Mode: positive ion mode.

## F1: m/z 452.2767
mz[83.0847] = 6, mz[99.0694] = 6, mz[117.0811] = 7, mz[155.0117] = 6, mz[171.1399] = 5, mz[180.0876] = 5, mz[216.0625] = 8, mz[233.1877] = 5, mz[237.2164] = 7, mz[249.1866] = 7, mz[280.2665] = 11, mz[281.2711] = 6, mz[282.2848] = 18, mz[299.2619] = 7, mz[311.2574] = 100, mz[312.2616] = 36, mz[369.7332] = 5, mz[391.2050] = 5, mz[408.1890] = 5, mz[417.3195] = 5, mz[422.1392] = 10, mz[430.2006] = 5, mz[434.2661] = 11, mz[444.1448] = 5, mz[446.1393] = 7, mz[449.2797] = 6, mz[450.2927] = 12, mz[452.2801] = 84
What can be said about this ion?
Lipid: LPE 16:1 (C21H42NO7P, [M+H]+). Double-bond position and branching are not determined. RT 327 s.
Peak assignments: 83.0847 = C6H11+; 216.0625 = C5H15NO6P+; 311.2574 = C19H35O3+; 434.2661 = C21H41NO6P+ (loss of H2O); 452.2801 = C21H43NO7P+ (precursor)

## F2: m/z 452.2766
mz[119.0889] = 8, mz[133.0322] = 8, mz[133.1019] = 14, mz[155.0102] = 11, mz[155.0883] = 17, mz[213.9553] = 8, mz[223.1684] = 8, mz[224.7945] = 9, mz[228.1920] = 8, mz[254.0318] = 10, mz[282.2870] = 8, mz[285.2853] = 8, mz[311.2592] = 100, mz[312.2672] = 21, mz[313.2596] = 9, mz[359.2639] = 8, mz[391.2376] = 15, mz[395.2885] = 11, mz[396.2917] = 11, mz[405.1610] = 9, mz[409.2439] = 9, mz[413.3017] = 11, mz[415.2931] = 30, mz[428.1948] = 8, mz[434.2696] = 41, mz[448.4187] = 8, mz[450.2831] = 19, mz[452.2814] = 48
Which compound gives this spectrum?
Level 3: LPE 16:1 | C21H42NO7P | [M+H]+. RT 327 s.
Peak assignments: 133.1019 = C10H13+; 155.0102 = C3H8O5P+; 223.1684 = C14H23O2+; 452.2814 = C21H43NO7P+ (precursor)

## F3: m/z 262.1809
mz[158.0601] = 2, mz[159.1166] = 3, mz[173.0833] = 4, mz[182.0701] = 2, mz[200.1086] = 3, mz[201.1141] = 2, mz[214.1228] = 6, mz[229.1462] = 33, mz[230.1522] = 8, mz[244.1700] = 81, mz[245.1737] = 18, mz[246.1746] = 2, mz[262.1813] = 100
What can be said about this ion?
C16H24NO2+; most likely C16H23NO2 as [M+H]+. No structure assigned. (p = 0.94). RT 334 s.
Peak assignments: 214.1228 = C14H16NO+ (loss of C2H8O); 229.1462 = C15H19NO+•; 244.1700 = C16H22NO+ (loss of H2O); 262.1813 = C16H24NO2+ (precursor)

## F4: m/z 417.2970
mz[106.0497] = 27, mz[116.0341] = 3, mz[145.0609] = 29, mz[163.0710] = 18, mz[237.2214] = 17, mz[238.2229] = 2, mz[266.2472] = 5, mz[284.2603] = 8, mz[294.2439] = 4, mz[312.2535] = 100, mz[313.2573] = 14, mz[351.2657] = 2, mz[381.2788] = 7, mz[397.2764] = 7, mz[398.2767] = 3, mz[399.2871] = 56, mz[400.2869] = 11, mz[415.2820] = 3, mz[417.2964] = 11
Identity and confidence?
C21H41N2O6+; most likely C21H40N2O6 as [M+H]+. No structure assigned. Likely class: Carboxylic acids and derivatives. (p = 0.98). RT 338 s.
Peak assignments: 106.0497 = C3H8NO3+; 145.0609 = C5H9N2O3+; 163.0710 = C5H11N2O4+; 237.2214 = C16H29O+; 266.2472 = C17H32NO+; 312.2535 = C18H34NO3+; 417.2964 = C21H41N2O6+ (precursor)
Ranked candidates for C21H40N2O6 [M+H]+: CCCCCCCCCCCCCC(O)CC(=O)NCC(=O)NC(CO)C(=O)O (in silico): 20%; CC(C)CCCCCCCCCCC(O)CC(=O)NCC(=O)NC(CO)C(=O)O (in silico): 4%; something else: 76%

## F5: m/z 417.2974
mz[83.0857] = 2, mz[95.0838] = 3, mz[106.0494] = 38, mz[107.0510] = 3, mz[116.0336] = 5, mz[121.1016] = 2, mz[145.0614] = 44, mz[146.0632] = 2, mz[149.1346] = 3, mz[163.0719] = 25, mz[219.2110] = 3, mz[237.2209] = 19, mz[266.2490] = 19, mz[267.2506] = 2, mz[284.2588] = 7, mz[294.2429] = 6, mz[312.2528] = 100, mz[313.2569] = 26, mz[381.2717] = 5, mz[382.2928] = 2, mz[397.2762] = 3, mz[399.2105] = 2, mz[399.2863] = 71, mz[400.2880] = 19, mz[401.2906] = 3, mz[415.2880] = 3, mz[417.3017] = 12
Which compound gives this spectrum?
C21H41N2O6+; most likely C21H40N2O6 as [M+H]+. No structure assigned. Likely class: Carboxylic acids and derivatives. (p = 0.98). RT 338 s.
Peak assignments: 106.0494 = C3H8NO3+; 116.0336 = C4H6NO3+; 145.0614 = C5H9N2O3+; 163.0719 = C5H11N2O4+; 237.2209 = C16H29O+; 284.2588 = C17H34NO2+; 294.2429 = C18H32NO2+; 312.2528 = C18H34NO3+; 399.2863 = C21H39N2O5+ (loss of H2O)
Ranked candidates for C21H40N2O6 [M+H]+: CCCCCCCCCCCCCC(O)CC(=O)NCC(=O)NC(CO)C(=O)O (in silico): 20%; CC(C)CCCCCCCCCCC(O)CC(=O)NCC(=O)NC(CO)C(=O)O (in silico): 4%; something else: 76%

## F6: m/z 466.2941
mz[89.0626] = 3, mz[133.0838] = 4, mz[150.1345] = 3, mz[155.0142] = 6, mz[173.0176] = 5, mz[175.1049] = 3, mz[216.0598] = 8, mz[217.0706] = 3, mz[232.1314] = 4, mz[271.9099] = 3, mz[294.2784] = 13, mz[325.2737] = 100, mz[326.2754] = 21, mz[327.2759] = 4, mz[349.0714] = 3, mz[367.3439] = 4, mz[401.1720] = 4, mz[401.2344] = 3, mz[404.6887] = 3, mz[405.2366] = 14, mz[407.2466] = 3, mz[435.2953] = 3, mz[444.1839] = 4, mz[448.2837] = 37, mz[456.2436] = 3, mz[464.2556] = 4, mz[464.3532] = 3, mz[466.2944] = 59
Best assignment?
Fragments are those of a lysophosphatidylethanolamine. Mass fits LPE 17:1, C22H44NO7P, as [M+H]+. Double-bond position and branching are not determined. RT 340 s.
Peak assignments: 294.2784 = C19H36NO+; 325.2737 = C20H37O3+; 448.2837 = C22H43NO6P+ (loss of H2O); 466.2944 = C22H45NO7P+ (precursor)

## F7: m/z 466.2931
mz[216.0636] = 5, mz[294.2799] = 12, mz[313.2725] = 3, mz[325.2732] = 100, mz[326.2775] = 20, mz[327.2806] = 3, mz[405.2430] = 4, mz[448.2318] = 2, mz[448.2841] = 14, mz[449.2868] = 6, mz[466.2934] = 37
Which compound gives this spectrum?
Fragments are those of a lysophosphatidylethanolamine. Mass fits LPE 17:1, C22H44NO7P, as [M+H]+. RT 342 s.
Peak assignments: 216.0636 = C5H15NO6P+; 294.2799 = C19H36NO+; 325.2732 = C20H37O3+; 466.2934 = C22H45NO7P+ (precursor)

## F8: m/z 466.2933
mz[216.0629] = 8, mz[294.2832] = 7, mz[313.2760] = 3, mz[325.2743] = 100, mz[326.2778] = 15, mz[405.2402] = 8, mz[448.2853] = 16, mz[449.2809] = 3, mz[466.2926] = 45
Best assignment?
lysophosphatidylethanolamine; LPE 17:1; C22H44NO7P; [M+H]+. RT 343 s.
Peak assignments: 216.0629 = C5H15NO6P+; 325.2743 = C20H37O3+; 405.2402 = C20H38O6P+ (loss of C2H7NO); 466.2926 = C22H45NO7P+ (precursor)

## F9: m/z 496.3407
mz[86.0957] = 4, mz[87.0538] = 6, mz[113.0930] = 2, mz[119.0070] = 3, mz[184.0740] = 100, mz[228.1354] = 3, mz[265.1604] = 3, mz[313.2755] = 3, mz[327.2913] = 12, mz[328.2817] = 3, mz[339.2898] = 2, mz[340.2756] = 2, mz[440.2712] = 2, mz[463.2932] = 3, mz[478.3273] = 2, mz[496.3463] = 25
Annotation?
Ion formula C24H51NO7P+; adduct and structure open. Likely class: Glycerophospholipids. (p = 1.00). RT 345 s.
Peak assignments: 184.0740 = C5H15NO4P+; 327.2913 = C23H37N+•

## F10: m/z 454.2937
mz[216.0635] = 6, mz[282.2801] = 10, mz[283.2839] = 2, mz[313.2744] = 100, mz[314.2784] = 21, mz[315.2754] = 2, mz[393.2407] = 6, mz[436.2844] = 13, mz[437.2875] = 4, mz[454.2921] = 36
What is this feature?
Fragments are those of a lysophosphatidylethanolamine. Mass fits LPE 16:0, C21H44NO7P, as [M+H]+. RT 346 s.
Peak assignments: 216.0635 = C5H15NO6P+; 313.2744 = C19H37O3+; 393.2407 = C19H38O6P+ (loss of C2H7NO); 454.2921 = C21H45NO7P+ (precursor)

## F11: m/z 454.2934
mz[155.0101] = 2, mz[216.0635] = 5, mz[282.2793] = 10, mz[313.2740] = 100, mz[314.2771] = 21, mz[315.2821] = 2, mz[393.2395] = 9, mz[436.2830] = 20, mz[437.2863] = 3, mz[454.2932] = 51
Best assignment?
Level 3: LPE 16:0 | C21H44NO7P | [M+H]+. RT 347 s.
Peak assignments: 216.0635 = C5H15NO6P+; 282.2793 = C18H36NO+; 313.2740 = C19H37O3+; 393.2395 = C19H38O6P+ (loss of C2H7NO); 436.2830 = C21H43NO6P+ (loss of H2O); 454.2932 = C21H45NO7P+ (precursor)

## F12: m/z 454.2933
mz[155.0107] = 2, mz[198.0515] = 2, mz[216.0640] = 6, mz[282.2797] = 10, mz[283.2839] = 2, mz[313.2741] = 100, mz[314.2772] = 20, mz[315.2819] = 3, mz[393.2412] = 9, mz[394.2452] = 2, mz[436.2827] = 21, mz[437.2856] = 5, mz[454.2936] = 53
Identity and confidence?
lysophosphatidylethanolamine; LPE 16:0; C21H44NO7P; [M+H]+. RT 348 s.
Peak assignments: 216.0640 = C5H15NO6P+; 282.2797 = C18H36NO+; 313.2741 = C19H37O3+; 393.2412 = C19H38O6P+ (loss of C2H7NO); 436.2827 = C21H43NO6P+ (loss of H2O); 454.2936 = C21H45NO7P+ (precursor)

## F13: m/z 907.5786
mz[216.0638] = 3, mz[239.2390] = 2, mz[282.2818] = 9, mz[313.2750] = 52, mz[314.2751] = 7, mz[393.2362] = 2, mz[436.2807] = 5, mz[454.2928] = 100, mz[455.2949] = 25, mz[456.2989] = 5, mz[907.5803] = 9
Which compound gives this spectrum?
Ion formula C42H89N2O14P2+; adduct and structure open. Likely class: Glycerophospholipids. (p = 1.00). RT 348 s.
Peak assignments: 436.2807 = C21H43NO6P+; 454.2928 = C21H45NO7P+; 907.5803 = C42H89N2O14P2+ (precursor)

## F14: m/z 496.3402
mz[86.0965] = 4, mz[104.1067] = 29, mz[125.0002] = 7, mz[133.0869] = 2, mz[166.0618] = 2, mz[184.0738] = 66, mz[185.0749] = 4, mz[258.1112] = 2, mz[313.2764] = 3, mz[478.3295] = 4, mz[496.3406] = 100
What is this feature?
[M+H]+ of LPC 16:0, C24H50NO7P (rule-based lipid annotation). RT 351 s.
Peak assignments: 86.0965 = C5H12N+; 104.1067 = C5H14NO+; 125.0002 = C2H6O4P+; 184.0738 = C5H15NO4P+; 478.3295 = C24H49NO6P+ (loss of H2O); 496.3406 = C24H51NO7P+ (precursor)

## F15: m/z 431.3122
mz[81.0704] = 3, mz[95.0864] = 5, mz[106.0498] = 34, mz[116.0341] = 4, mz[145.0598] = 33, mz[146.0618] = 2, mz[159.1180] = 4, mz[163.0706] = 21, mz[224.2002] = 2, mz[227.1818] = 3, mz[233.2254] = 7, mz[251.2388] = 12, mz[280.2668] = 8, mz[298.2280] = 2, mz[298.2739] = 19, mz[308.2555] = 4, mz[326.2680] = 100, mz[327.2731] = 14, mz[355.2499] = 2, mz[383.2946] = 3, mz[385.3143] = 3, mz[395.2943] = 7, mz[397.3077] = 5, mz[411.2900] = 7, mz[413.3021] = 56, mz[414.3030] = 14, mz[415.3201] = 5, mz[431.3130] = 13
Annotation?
C22H43N2O6+; most likely C22H42N2O6 as [M+H]+. No structure assigned. Likely class: Carboxylic acids and derivatives. (p = 0.99). RT 351 s.
Peak assignments: 95.0864 = C7H11+; 106.0498 = C3H8NO3+; 145.0598 = C5H9N2O3+; 163.0706 = C5H11N2O4+; 233.2254 = C17H29+; 298.2739 = C18H36NO2+; 326.2680 = C19H36NO3+; 413.3021 = C22H41N2O5+ (loss of H2O); 431.3130 = C22H43N2O6+ (precursor)
Ranked candidates for C22H42N2O6 [M+H]+: N-3-hydroxy-13-methyl-hexadecanoyl glycyl-serine, CC(C)CCCCCCCCCCCC(O)CC(=O)NCC(=O)NC(CO)C(=O)O: 46%; CCCCCCCCCCCCCCC(O)CC(=O)NCC(=O)NC(CO)C(=O)O (in silico): 4%; something else: 50%

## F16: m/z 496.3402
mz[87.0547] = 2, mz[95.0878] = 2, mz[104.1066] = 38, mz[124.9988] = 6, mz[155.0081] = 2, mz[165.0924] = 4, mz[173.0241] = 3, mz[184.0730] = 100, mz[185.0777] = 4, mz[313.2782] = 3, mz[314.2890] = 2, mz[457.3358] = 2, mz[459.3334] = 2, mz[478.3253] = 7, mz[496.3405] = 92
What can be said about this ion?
Lipid: LPC 16:0 (C24H50NO7P, [M+H]+). RT 352 s.
Peak assignments: 104.1066 = C5H14NO+; 124.9988 = C2H6O4P+; 184.0730 = C5H15NO4P+; 496.3405 = C24H51NO7P+ (precursor)

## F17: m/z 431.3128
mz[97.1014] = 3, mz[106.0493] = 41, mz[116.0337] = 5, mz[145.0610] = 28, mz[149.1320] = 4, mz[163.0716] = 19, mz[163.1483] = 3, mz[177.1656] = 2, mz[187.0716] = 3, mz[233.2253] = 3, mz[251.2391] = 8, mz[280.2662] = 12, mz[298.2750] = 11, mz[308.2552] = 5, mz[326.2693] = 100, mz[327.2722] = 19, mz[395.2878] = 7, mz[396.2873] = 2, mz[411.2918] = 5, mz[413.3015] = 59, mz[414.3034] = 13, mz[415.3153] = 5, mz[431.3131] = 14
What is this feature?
C22H43N2O6+; most likely C22H42N2O6 as [M+H]+. No structure assigned. (p = 0.99). RT 352 s.
Peak assignments: 106.0493 = C3H8NO3+; 116.0337 = C4H6NO3+; 145.0610 = C5H9N2O3+; 163.0716 = C5H11N2O4+; 298.2750 = C18H36NO2+; 326.2693 = C19H36NO3+; 413.3015 = C22H41N2O5+ (loss of H2O); 431.3131 = C22H43N2O6+ (precursor)
Ranked candidates for C22H42N2O6 [M+H]+: N-3-hydroxy-13-methyl-hexadecanoyl glycyl-serine, CC(C)CCCCCCCCCCCC(O)CC(=O)NCC(=O)NC(CO)C(=O)O: 46%; CCCCCCCCCCCCCCC(O)CC(=O)NCC(=O)NC(CO)C(=O)O (in silico): 4%; something else: 50%

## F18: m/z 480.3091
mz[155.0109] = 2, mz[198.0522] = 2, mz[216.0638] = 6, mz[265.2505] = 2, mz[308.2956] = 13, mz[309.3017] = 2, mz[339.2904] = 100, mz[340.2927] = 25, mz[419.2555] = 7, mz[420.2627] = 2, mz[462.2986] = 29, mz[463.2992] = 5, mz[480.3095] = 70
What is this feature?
Fragments are those of a lysophosphatidylethanolamine. Mass fits LPE 18:1, C23H46NO7P, as [M+H]+. The chain is known only by its carbons and double bonds. RT 355 s.
Peak assignments: 216.0638 = C5H15NO6P+; 308.2956 = C20H38NO+; 339.2904 = C21H39O3+; 419.2555 = C21H40O6P+ (loss of C2H7NO); 462.2986 = C23H45NO6P+ (loss of H2O); 480.3095 = C23H47NO7P+ (precursor)

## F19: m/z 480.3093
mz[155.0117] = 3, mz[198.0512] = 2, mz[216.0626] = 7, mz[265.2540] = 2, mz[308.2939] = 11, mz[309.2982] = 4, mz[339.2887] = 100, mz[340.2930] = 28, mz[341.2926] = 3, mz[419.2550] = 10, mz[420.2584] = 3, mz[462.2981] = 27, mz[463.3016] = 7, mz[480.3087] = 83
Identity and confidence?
[M+H]+ of LPE 18:1, C23H46NO7P (rule-based lipid annotation). RT 357 s.
Peak assignments: 216.0626 = C5H15NO6P+; 308.2939 = C20H38NO+; 339.2887 = C21H39O3+; 419.2550 = C21H40O6P+ (loss of C2H7NO); 462.2981 = C23H45NO6P+ (loss of H2O); 480.3087 = C23H47NO7P+ (precursor)

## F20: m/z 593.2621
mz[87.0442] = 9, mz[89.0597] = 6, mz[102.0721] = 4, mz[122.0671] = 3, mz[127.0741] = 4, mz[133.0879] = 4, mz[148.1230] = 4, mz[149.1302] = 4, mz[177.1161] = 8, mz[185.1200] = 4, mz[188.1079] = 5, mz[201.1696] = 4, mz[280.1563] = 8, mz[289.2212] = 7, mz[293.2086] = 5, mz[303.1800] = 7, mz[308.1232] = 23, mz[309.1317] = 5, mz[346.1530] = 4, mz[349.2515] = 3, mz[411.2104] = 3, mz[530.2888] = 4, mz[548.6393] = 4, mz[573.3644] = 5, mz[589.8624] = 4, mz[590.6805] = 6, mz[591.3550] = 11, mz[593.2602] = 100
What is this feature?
Ion formula C34H38N2NaO6+; adduct and structure open. Likely class: Benzodioxoles. This ion alone may not settle the call. (p = 0.96). RT 359 s.
Peak assignments: 87.0442 = C4H7O2+; 185.1200 = C13H15N+•; 188.1079 = C12H14NO+; 280.1563 = C18H20N2O+•; 303.1800 = C15H27O6+; 308.1232 = C14H21NaO6+•; 309.1317 = C14H22NaO6+; 349.2515 = C25H33O+; 411.2104 = C32H27+; 593.2602 = C34H38N2NaO6+ (precursor)

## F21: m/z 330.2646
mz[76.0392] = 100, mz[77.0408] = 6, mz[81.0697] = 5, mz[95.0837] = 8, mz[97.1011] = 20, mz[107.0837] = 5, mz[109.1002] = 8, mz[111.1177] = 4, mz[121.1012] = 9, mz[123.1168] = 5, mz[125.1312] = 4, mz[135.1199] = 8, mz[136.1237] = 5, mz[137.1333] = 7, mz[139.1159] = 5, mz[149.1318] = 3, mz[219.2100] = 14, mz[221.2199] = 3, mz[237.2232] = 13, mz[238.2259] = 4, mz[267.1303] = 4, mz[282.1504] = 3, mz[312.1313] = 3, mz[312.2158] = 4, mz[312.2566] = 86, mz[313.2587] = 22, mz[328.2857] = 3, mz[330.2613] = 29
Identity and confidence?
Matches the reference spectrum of 3-hydroxyhexadecanoyl glycine. Formula C18H35NO4, ion [M+H]+, structure CCCCCCCCCCCCCC(O)CC(=O)NCC(=O)O. Chain, branch and double-bond positions are not determined. (Organic acids and derivatives > Carboxylic acids and derivatives). RT 362 s.
Peak assignments: 76.0392 = C2H6NO2+; 81.0697 = C6H9+; 97.1011 = C7H13+; 109.1002 = C8H13+; 111.1177 = C8H15+; 121.1012 = C9H13+; 123.1168 = C9H15+; 137.1333 = C10H17+; 149.1318 = C11H17+; 219.2100 = C16H27+; 330.2613 = C18H36NO4+ (precursor)

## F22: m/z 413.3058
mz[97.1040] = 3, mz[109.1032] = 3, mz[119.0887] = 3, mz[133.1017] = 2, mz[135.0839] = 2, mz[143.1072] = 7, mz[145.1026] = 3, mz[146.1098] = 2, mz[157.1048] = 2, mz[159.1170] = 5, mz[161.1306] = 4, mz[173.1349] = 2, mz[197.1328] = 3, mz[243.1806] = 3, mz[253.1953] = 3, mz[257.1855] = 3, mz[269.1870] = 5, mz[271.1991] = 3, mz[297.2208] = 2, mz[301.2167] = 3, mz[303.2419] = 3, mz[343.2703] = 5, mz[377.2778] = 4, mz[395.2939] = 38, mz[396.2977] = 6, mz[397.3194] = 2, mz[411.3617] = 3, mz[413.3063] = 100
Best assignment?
Ion formula C27H41O3+; adduct and structure open. Likely class: Steroids and steroid derivatives. (p = 0.97). RT 363 s.
Peak assignments: 133.1017 = C10H13+; 143.1072 = C8H15O2+; 159.1170 = C12H15+; 197.1328 = C15H17+; 253.1953 = C19H25+; 297.2208 = C21H29O+; 301.2167 = C20H29O2+; 395.2939 = C27H39O2+ (loss of H2O); 413.3063 = C27H41O3+ (precursor)
Ranked candidates for C27H40O3 [M+H]+: CC(CO)CC1=C2CC3C4CC=C5CC(O)CCC5(C)C4CCC3(C)C2C(C)C1=O: 10%; CC1=C(C=CC2=CCCC3(C)C2CCC3C(C)C=CC(O)C2CC2)CC(O)CC1O: 3%; something else: 87%

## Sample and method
Organism or sample type: Homo sapiens
MS platform: maXis
Study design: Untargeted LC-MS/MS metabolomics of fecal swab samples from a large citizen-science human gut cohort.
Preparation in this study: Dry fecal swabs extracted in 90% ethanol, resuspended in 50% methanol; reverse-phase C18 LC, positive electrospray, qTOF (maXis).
Clinical group: unhealthy (not otherwise specified)
Material: feces
Extract: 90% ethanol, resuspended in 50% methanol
Dataset: AmericanGut3K dataset
Tags: Fecal
Accession: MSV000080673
